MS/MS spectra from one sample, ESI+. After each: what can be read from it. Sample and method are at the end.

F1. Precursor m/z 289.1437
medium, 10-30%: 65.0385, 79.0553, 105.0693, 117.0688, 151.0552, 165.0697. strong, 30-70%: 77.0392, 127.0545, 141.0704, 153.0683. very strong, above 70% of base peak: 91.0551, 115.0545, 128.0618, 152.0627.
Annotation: Main product ions: 115.0545 C9H7+, 91.0551 C7H7+, 77.0392 C6H5+. C17H21O4+; most likely C17H20O4 as [M+H]+. No structure assigned.

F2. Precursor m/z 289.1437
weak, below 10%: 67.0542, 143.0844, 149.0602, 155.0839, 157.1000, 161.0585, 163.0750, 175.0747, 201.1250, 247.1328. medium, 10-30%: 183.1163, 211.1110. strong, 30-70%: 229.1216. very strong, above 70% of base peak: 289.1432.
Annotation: Main product ions: 229.1216 C15H17O2+, 211.1110 C15H15O+, 183.1163 C14H15+, 175.0747 C11H11O2+. The ion is C17H21O4+.

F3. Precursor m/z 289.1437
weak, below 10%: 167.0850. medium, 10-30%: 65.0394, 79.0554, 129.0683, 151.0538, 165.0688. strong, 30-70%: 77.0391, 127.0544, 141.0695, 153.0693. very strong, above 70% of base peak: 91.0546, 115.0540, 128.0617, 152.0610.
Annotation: Fragment formulas: 115.0540 C9H7+, 91.0546 C7H7+, 77.0391 C6H5+. The ion is C17H21O4+.

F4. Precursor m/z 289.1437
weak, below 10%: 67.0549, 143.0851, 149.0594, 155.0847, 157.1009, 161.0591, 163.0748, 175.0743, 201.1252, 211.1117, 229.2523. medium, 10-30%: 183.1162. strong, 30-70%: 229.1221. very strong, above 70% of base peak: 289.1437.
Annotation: Main product ions: 229.1221 C15H17O2+, 211.1117 C15H15O+, 183.1162 C14H15+, 175.0743 C11H11O2+. The ion is C17H21O4+.

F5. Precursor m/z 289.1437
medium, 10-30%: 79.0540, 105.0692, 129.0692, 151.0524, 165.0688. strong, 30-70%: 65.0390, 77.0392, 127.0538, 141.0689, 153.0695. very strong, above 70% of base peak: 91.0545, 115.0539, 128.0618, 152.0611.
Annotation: Fragment formulas: 153.0695 C12H9+, 141.0689 C11H9+, 127.0538 C10H7+, 115.0539 C9H7+, 91.0545 C7H7+, 77.0392 C6H5+. C17H21O4+; most likely C17H20O4 as [M+H]+. No structure assigned.

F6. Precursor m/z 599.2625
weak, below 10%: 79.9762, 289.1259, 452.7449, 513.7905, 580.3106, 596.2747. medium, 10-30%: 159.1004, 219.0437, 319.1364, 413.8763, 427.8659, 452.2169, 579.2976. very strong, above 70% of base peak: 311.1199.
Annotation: Not annotated.

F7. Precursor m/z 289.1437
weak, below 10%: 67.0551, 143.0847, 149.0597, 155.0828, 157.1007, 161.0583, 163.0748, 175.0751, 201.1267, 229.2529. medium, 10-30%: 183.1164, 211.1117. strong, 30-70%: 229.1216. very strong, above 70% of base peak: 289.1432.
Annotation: Fragments: 229.1216 C15H17O2+, 183.1164 C14H15+. The ion is C17H21O4+.

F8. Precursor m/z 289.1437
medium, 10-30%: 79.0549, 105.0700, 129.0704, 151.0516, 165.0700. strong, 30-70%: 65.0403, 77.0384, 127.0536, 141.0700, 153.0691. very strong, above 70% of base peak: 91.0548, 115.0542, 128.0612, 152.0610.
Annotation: Fragments: 115.0542 C9H7+, 91.0548 C7H7+, 77.0384 C6H5+. C17H21O4+; most likely C17H20O4 as [M+H]+. No structure assigned.

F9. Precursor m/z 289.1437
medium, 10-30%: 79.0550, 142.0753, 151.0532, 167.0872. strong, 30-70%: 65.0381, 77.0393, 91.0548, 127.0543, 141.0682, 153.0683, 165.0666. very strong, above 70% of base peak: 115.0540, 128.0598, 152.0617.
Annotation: Main product ions: 151.0532 C12H7+, 127.0543 C10H7+, 115.0540 C9H7+, 91.0548 C7H7+, 77.0393 C6H5+, 65.0381 C5H5+. C17H21O4+; most likely C17H20O4 as [M+H]+. No structure assigned.

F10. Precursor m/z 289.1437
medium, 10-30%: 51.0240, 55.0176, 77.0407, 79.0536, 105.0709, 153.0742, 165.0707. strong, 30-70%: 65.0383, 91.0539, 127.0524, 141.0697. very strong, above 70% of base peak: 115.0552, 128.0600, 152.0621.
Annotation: Fragments: 141.0697 C11H9+, 115.0552 C9H7+, 91.0539 C7H7+, 65.0383 C5H5+. C17H21O4+; most likely C17H20O4 as [M+H]+. No structure assigned.

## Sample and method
Species: Sarcandra glabra
Instrument: 6520B Q-TOF LC/MS
Preparation in this study: Purified compound standards analysed by LC-MS/MS on an Agilent 6520B Q-TOF in positive ion mode.
Material: lindenane sesquiterpenoid standard, formula C17H20O4
Run type: standard
Title: Lindenane sesquiterpenoids from Sarcandra glabra
MassIVE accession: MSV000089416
